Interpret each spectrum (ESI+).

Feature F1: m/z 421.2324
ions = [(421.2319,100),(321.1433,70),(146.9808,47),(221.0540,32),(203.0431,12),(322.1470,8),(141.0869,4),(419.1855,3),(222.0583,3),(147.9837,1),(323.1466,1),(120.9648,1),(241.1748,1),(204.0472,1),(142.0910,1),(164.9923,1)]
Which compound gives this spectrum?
The ion is C18H39NaO7P+. Class: Organic phosphoric acids and derivatives. Observed at 7.4 min.
Annotated peaks: 141.0869: C6H14NaO2+; 146.9808: C2H5NaO4P+; 203.0431: C6H13NaO4P+; 221.0540: C6H15NaO5P+; 321.1433: C12H27NaO6P+; 421.2319: precursor

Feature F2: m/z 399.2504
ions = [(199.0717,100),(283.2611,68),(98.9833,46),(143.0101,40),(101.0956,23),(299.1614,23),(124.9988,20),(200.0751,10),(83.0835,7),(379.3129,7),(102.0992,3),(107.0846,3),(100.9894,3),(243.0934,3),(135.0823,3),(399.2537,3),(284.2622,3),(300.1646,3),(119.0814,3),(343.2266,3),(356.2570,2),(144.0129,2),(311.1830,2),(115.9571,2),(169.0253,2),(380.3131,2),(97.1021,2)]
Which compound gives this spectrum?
Likely formula C18H39O7P ([M+H]+, ion C18H40O7P+). Class: Organic phosphoric acids and derivatives. Another ion of the same compound would help confirm this. Observed at 7.4 min.
Annotated peaks: 98.9833: H4O4P+; 101.0956: C6H13O+; 124.9988: C2H6O4P+; 143.0101: C2H8O5P+; 199.0717: C6H16O5P+; 299.1614: C12H28O6P+

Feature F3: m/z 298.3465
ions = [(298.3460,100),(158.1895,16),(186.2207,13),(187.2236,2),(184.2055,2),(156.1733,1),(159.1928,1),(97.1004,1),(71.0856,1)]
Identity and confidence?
The ion is C20H44N+. Class: Organonitrogen compounds. Observed at 7.4 min.
Annotated peaks: 156.1733: C10H22N+; 158.1895: C10H24N+; 184.2055: C12H26N+; 186.2207: C12H28N+; 298.3460: precursor

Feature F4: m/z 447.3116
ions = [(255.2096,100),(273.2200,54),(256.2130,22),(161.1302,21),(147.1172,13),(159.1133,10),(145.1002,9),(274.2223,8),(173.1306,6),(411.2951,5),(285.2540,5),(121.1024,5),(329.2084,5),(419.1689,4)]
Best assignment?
Likely formula C27H42O5 ([M+H]+, ion C27H43O5+). Class: Steroids and steroid derivatives. Observed at 7.4 min.
Possible structures for C27H42O5 [M+H]+ (probability): 0.30 CC1COC2(OC3CC4C5CCC6CC(O)CCC6(C)C5CCC4(C)C3C2C)C(O)C1=O; 0.04 CC1C2C(CC3C4CCC5CC(O)CCC5(C)C4CCC32C)OC12CCC(C(=O)O)CO2 (in silico); 0.66 other
Annotated peaks: 145.1002: C11H13+; 161.1302: C12H17+; 173.1306: C13H17+; 255.2096: C19H27+; 273.2200: C19H29O+; 285.2540: C21H33+; 329.2084: C21H29O3+

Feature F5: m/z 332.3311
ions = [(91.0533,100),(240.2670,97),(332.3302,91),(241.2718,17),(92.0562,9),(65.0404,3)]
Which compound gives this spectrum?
Benzyl-dimethyl-tetradecylammonium, CCCCCCCCCCCCCC[N+](C)(C)Cc1ccccc1 or a close isomer (C23H42N, [M]+). Class: Benzene and substituted derivatives. Observed at 7.6 min.
Possible structures for C23H42N [M]+ (probability): 0.97 Benzyl-dimethyl-tetradecylammonium, CCCCCCCCCCCCCC[N+](C)(C)Cc1ccccc1; 0.03 other
Annotated peaks: 91.0533: C7H7+; 240.2670: C16H34N+; 332.3302: precursor

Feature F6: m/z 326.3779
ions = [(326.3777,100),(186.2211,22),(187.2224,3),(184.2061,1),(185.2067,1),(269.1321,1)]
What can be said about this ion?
Didecyl-dimethylammonium, CCCCCCCCCC[N+](C)(C)CCCCCCCCCC or a close isomer (C22H48N, [M]+). Class: Organonitrogen compounds. Observed at 8.0 min.
Possible structures for C22H48N [M]+ (probability): 0.96 Didecyl-dimethylammonium, CCCCCCCCCC[N+](C)(C)CCCCCCCCCC; 0.04 other
Annotated peaks: 184.2061: C12H26N+; 186.2211: C12H28N+; 326.3777: precursor

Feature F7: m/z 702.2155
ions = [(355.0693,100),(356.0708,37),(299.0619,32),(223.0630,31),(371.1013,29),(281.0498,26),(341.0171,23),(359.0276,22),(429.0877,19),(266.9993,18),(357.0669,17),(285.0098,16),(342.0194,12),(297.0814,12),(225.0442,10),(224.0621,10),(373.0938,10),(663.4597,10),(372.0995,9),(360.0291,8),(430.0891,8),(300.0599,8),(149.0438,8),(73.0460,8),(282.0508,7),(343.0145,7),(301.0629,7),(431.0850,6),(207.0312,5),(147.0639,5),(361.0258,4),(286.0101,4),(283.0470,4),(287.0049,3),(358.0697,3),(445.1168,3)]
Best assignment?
Unassigned. Observed at 10.1 min.

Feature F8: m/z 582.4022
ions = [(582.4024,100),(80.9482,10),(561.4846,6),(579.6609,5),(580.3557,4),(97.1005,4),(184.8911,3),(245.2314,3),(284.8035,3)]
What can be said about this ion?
No annotation. Observed at 10.1 min.

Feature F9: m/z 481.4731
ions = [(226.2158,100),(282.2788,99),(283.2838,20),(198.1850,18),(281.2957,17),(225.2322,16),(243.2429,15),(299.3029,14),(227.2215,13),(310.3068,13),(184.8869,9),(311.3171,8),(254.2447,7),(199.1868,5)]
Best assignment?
Likely formula C30H60N2O2 ([M+H]+, ion C30H61N2O2+). Observed at 10.5 min.
Possible structures for C30H60N2O2 [M+H]+ (probability): 0.18 CCCCCCCCCCCCCCCC(=O)NCCNC(=O)CCCCCCCCCCC (in silico); 0.82 other
Annotated peaks: 198.1850: C12H24NO+; 225.2322: C14H29N2+; 226.2158: C14H28NO+; 243.2429: C14H31N2O+; 254.2447: C16H32NO+; 282.2788: C18H36NO+; 299.3029: C18H39N2O+; 310.3068: C20H40NO+

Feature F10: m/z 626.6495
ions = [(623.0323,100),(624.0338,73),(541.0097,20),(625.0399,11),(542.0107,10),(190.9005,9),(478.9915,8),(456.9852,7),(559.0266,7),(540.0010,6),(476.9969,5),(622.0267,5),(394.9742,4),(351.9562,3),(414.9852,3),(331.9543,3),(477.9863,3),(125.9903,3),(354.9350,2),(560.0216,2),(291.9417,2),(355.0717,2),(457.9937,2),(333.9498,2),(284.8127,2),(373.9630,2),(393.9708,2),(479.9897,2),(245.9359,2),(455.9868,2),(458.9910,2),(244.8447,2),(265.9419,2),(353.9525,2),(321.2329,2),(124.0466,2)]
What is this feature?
Not annotated. Observed at 10.6 min.

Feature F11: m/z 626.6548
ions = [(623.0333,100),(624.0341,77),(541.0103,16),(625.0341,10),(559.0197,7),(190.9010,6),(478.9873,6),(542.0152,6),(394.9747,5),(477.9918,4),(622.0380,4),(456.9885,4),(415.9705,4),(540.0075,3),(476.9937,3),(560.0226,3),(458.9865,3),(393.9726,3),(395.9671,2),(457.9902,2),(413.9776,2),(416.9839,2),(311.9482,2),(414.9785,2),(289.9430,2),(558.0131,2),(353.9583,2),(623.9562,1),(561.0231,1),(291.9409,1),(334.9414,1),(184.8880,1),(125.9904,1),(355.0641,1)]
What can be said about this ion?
No confident match or formula. Observed at 10.7 min.

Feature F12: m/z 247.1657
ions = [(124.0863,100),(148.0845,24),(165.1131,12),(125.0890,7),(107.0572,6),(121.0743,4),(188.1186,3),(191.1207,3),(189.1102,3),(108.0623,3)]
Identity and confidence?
The ion is C12H19N6+. Another ion of the same compound would help confirm this. Observed at 13.1 min.
Annotated peaks: 121.0743: C7H9N2+; 124.0863: C6H10N3+; 165.1131: C8H13N4+

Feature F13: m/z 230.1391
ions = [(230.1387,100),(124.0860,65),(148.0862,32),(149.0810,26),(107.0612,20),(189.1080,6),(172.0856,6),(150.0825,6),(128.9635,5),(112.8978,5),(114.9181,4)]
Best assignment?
The ion is C12H16N5+. Class: Diazines. Observed at 13.3 min.
Annotated peaks: 124.0860: C6H10N3+; 148.0862: C8H10N3+; 149.0810: C7H9N4+; 172.0856: C10H10N3+; 230.1387: precursor

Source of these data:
Organism: Homo sapiens
Mass spectrometer: maXis
Preparation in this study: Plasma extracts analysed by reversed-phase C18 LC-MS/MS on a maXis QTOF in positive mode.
Material: blood plasma
Method: C18 reversed phase, positive mode, maXis QTOF
Project: ONR - Human-Plasma - QTOF
